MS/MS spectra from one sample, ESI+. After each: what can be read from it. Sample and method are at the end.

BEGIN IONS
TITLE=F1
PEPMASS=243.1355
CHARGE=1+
98.979 7
114.952 9
129.063 11
151.040 10 C8H7O3+ (C3H12N2O lost)
159.061 7
162.115 8
169.133 11 C9H17N2O+ (C2H2O3 lost)
173.050 7
175.079 7
187.029 9
197.129 100 C10H17N2O2+ (CH2O2 lost)
198.063 7
199.101 8
201.145 7
203.084 7
206.898 7
212.150 7
225.123 48 C11H17N2O3+ (H2O lost)
END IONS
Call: The ion is C11H19N2O4+. Estimated probability 0.92. Retention time: 148 s.

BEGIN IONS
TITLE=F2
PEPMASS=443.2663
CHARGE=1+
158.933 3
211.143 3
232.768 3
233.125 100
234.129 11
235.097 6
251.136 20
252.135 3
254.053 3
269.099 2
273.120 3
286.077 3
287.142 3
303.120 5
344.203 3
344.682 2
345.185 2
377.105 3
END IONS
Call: The ion is C22H36N4NaO4+. Estimated probability 0.97. Retention time: 189 s.

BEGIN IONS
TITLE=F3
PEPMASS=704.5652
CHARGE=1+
125.015 14
184.072 100 C5H15NO4P+
350.982 12
387.758 12
390.297 12
414.819 13
421.073 12
527.078 14
551.197 11
563.543 12 C37H71O3+
564.557 15
626.167 11
644.004 44
702.434 22
702.483 14
702.599 12
702.938 17
704.574 12
END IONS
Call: Level 4: C39H79NO7P+. Retention time: 632 s.

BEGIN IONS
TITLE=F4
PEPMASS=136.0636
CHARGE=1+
52.954 1
93.026 1
94.039 4 C4H4N3+ (CH2N2 lost)
97.038 1
105.026 2
105.936 1
109.052 1
110.034 8
116.917 1
119.003 2
119.035 61 C5H3N4+ (NH3 lost)
120.017 1
120.036 4
120.081 4
121.089 3
125.022 1
134.094 3
136.062 100 C5H6N5+ precursor
END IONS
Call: The ion is C5H6N5+. Class: Imidazopyrimidines. Estimated probability 1.00. Retention time: 19 s.

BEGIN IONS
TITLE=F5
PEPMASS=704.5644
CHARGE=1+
184.074 100
209.045 14
288.922 11
294.903 13
311.153 16
320.095 13
377.276 12
413.264 13 C19H42O7P+
420.979 12
474.364 13 C26H53NO4P+
528.975 12
563.520 21 C33H72O4P+
564.552 14
620.800 13
636.789 12
644.009 23
645.019 11
704.555 15 C39H79NO7P+ precursor
END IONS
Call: Level 3: PC O-31:1 | C39H78NO7P | [M+H]+. Sum composition; the individual chains are not resolved. Retention time: 661 s.

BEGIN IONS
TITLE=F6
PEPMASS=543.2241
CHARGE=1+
151.005 2
261.117 3
261.123 3
280.098 10 C17H14NO3+
283.105 100
284.107 16
285.115 4
299.065 3
319.083 3
335.089 2
398.871 2
END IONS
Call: The ion is C28H32N4NaO6+. Estimated probability 0.98. Retention time: 183 s.

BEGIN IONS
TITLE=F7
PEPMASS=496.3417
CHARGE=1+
98.983 10 H4O4P+
104.106 18 C5H14NO+
150.129 11 C10H16N+
178.044 11
184.074 100
185.077 13
187.152 11
229.121 11
273.097 11
339.126 12
341.222 10
384.999 10
401.068 11
403.399 11
412.459 12
435.022 11
472.234 11
496.337 68 C24H51NO7P+ precursor
END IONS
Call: Level 3: LPC 16:0 | C24H50NO7P | [M+H]+. Retention time: 549 s.

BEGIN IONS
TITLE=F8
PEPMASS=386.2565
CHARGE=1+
131.084 10 C10H11+
133.099 6
135.118 6 C10H15+
145.099 7 C11H13+
147.119 7
257.190 9 C18H25O+
275.200 23 C18H27O2+
286.212 7
293.209 7 C18H29O3+ (C2H7NO3 lost)
304.226 25 C19H30NO2+ (CH6O4 lost)
305.227 6
322.238 18 C19H32NO3+ (CH2O2 + H2O lost)
332.224 7 C20H30NO3+ (3 H2O lost)
350.232 100 C20H32NO4+ (2 H2O lost)
351.233 20
352.242 8
368.243 39 C20H34NO5+ (H2O lost)
369.243 10
END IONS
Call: Likely formula C20H35NO6 ([M+H]+, ion C20H36NO6+). Estimated probability 0.96. Retention time: 386 s.

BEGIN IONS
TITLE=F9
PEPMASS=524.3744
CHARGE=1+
124.999 14 C2H6O4P+
161.073 4
176.904 3
184.073 100
185.078 14
186.082 6
201.888 4
293.128 4
314.818 5
327.223 3
343.221 4
446.831 4
472.489 4
483.331 4
499.544 3
506.377 5
506.757 4
524.370 36 C26H55NO7P+ precursor
END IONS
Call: The ion is C26H55NO7P+. Estimated probability 0.99. Retention time: 596 s.

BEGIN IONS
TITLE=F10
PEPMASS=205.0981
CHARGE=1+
91.052 4 C2H7N2O2+
115.054 12 C9H7+ (C2H6N2O2 lost)
117.059 14
118.065 24 C8H8N+ (C3H5NO2 lost)
118.088 5
119.072 6
132.080 8 C9H10N+ (C2H3NO2 lost)
141.053 5
142.063 16
143.073 17
144.081 16 C10H10N+ (CH3NO2 lost)
146.061 39 C9H8NO+ (C2H5NO lost)
159.091 10 C10H11N2+ (CH2O2 lost)
170.060 7 C11H8NO+ (H2O + NH3 lost)
171.063 5
188.070 100 C11H10NO2+ (NH3 lost)
189.073 17
205.100 5
END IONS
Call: Level 3: C11H12N2O2 | [M+H]+ | Tryptophan or isomer | [nH]1cc(CC(N)C(=O)O)c2ccccc12. Retention time: 73 s.

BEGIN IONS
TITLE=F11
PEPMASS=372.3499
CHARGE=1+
95.084 19 C7H11+
105.032 27
109.099 14
123.116 15 C9H15+
161.131 23 C12H17+
177.161 15
181.158 20 C12H21O+
309.318 15 C21H41O+ (CH5NO2 lost)
319.300 30 C22H39O+ (2 H2O + NH3 lost)
336.328 30 C22H42NO+ (2 H2O lost)
337.313 22 C22H41O2+ (H2O + NH3 lost)
338.998 23
348.001 12
350.007 12
354.335 100 C22H44NO2+ (H2O lost)
355.321 87 C22H43O3+ (NH3 lost)
356.327 12
372.355 19
END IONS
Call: The ion is C22H46NO3+. Estimated probability 0.96. Retention time: 581 s.

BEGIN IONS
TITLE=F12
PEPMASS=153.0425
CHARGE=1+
99.987 4
109.045 4
110.034 53 C4H4N3O+ (HNCO lost)
111.038 8
111.072 5
115.020 4
121.017 5
123.142 4
134.060 5
135.031 27 C5H3N4O+ (H2O lost)
135.102 8
136.015 42
136.106 15
137.021 5
138.026 5
151.085 15
151.131 12
153.040 100 C5H5N4O2+ precursor
END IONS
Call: Likely formula C5H4N4O2 ([M+H]+, ion C5H5N4O2+). Estimated probability 0.91. Retention time: 25 s.
Chance of each structure for C5H4N4O2 [M+H]+: Oxypurinol, O=c1nc2[nH][nH]cc-2c(=O)[nH]1 0.34; something else 0.66

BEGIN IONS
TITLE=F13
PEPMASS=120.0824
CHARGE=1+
91.055 9 C7H7+ (CH3N lost)
92.061 9
93.070 6 C7H9+ (HCN lost)
101.947 6
102.041 5
103.054 67 C8H7+ (NH3 lost)
104.059 8
105.059 8
105.073 8
109.020 10
118.064 18
120.081 100 C8H10N+ precursor
END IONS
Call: The ion is C8H10N+. Estimated probability 0.92. Retention time: 42 s.

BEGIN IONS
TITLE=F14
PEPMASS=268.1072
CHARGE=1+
98.062 4
119.033 4
120.037 5
133.030 5
136.062 100 C5H6N5+
137.045 15 C5H5N4O+
156.013 5
166.066 5
177.007 4
181.068 4
197.131 4
208.079 5
209.068 5 C8H9N4O3+ (C2H5NO lost)
225.152 4
227.055 4
250.028 4
259.074 4
266.153 5
END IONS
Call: Likely formula C10H13N5O4 ([M+H]+, ion C10H14N5O4+). Class: Purine nucleosides. Estimated probability 0.92. Retention time: 32 s.
Chance of each structure for C10H13N5O4 [M+H]+: Adenosine, Nc1ncnc2c1ncn2C1OC(CO)C(O)C1O 0.23; 2-(6-aminopurin-9-yl)-5-methoxyoxolane-3,4-diol, COC1OC(n2cnc3c(N)ncnc32)C(O)C1O 0.06; something else 0.71

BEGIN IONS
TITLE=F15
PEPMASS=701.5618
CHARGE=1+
124.999 11
156.188 8
166.066 7 C12H8N+
184.073 100
265.861 10
320.942 8
341.263 8
351.183 7
358.229 8
415.164 11
507.000 7
563.533 15
578.142 8
606.759 9
609.669 8
644.023 18
659.717 8
701.562 19 C39H78N2O6P+ precursor
END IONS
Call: [M+H]+ of SM 34:2;O2, C39H77N2O6P (rule-based lipid annotation). Retention time: 649 s.

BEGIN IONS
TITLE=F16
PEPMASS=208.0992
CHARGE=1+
98.056 6
103.052 16
104.057 6
107.045 9
109.078 6
120.080 100 C8H10N+ (C3H4O3 lost)
121.085 7
131.048 6 C9H7O+ (C2H7NO2 lost)
135.090 7
162.089 23 C10H12NO+ (CH2O2 lost)
164.077 7
166.086 21 C9H12NO2+ (C2H2O lost)
167.089 9
172.028 6
176.063 6
189.997 6
190.084 8 C11H12NO2+ (H2O lost)
196.130 6
END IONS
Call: Likely formula C11H13NO3 ([M+H]+, ion C11H14NO3+). Estimated probability 0.98. Retention time: 209 s.
Chance of each structure for C11H13NO3 [M+H]+: N-acetylphenylalanine, CC(=O)NC(Cc1ccccc1)C(=O)O 0.34; something else 0.66

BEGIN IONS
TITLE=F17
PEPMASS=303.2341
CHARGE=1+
105.072 11
119.084 14 C9H11+
133.099 18
145.101 10 C11H13+
147.116 14 C11H15+
161.134 17 C12H17+
162.138 9
181.122 22 C11H17O2+
183.117 11
193.121 9 C12H17O2+
201.128 9 C14H17O+
201.165 10 C15H21+
221.151 9 C14H21O2+ (C6H10 lost)
233.157 16
267.210 24 C20H27+ (2 H2O lost)
269.221 9
285.223 9 C20H29O+ (H2O lost)
303.232 100 C20H31O2+ precursor
END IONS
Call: The ion is C20H31O2+. Estimated probability 1.00. Retention time: 666 s.

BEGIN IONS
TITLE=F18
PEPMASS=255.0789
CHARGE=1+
127.052 6
154.062 14
181.076 100 C12H9N2+ (C2H2O3 lost)
182.080 16
183.139 6
197.074 8
203.069 6
209.071 81 C13H9N2O+ (CH2O2 lost)
209.938 7
210.073 8
227.082 69 C13H11N2O2+ (CO lost)
227.134 6
228.085 12
230.965 6
237.067 51 C14H9N2O2+ (H2O lost)
238.073 6
240.091 8
255.077 90 C14H11N2O3+ precursor
END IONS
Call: Likely formula C14H10N2O3 ([M+H]+, ion C14H11N2O3+). Estimated probability 0.94. Retention time: 361 s.
Chance of each structure for C14H10N2O3 [M+H]+: 9H-Pyrido(3,4-b)indole-3-carboxylic acid, 1-acetyl-, CC(=O)c1nc(C(=O)O)cc2c1[nH]c1ccccc12 0.09; O=C(O)c1cc2c([nH]c3ccccc32)c(C=CO)n1 (in silico) 0.08; something else 0.83

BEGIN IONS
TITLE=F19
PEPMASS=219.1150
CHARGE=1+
91.058 4
103.054 14 C8H7+
113.033 12 C4H5N2O2+
117.057 5
119.882 4
120.081 100 C8H10N+ (C4H5NO2 lost)
121.084 19
128.061 9
129.068 4 C10H9+ (C2H6N2O2 lost)
131.047 5
131.078 4
146.096 19 C10H12N+ (C2H3NO2 lost)
156.082 6 C11H10N+ (CH5NO2 lost)
174.093 9 C11H12NO+ (CH3NO lost)
191.118 16 C11H15N2O+ (CO lost)
192.122 7
208.076 4
219.112 60 C12H15N2O2+ precursor
END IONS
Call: Likely formula C12H14N2O2 ([M+H]+, ion C12H15N2O2+). Estimated probability 0.94. Retention time: 175 s.
Chance of each structure for C12H14N2O2 [M+H]+: Cyclo(L-Phe-Ala), CC1NC(=O)C(Cc2ccccc2)NC1=O 0.45; something else 0.55

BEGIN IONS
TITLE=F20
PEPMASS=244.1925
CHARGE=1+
93.070 4 C7H9+
107.087 6 C8H11+
121.096 4
131.086 9 C10H11+
163.149 7 C12H19+ (CH7NO3 lost)
164.156 5
180.175 14 C12H22N+ (CH2O2 + H2O lost)
181.159 10 C12H21O+ (CH5NO2 lost)
181.180 5
182.157 7
198.142 5
198.185 17 C12H24NO+ (CH2O2 lost)
200.071 5
202.907 5
208.171 22 C13H22NO+ (2 H2O lost)
209.172 9
226.180 100 C13H24NO2+ (H2O lost)
227.183 20
END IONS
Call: Likely formula C13H25NO3 ([M+H]+, ion C13H26NO3+). Estimated probability 0.81. Retention time: 364 s.

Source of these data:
Source given for the study: mixed oral bacterial isolates
MS platform: maXis
Sample: material: biofilm extract
Dataset: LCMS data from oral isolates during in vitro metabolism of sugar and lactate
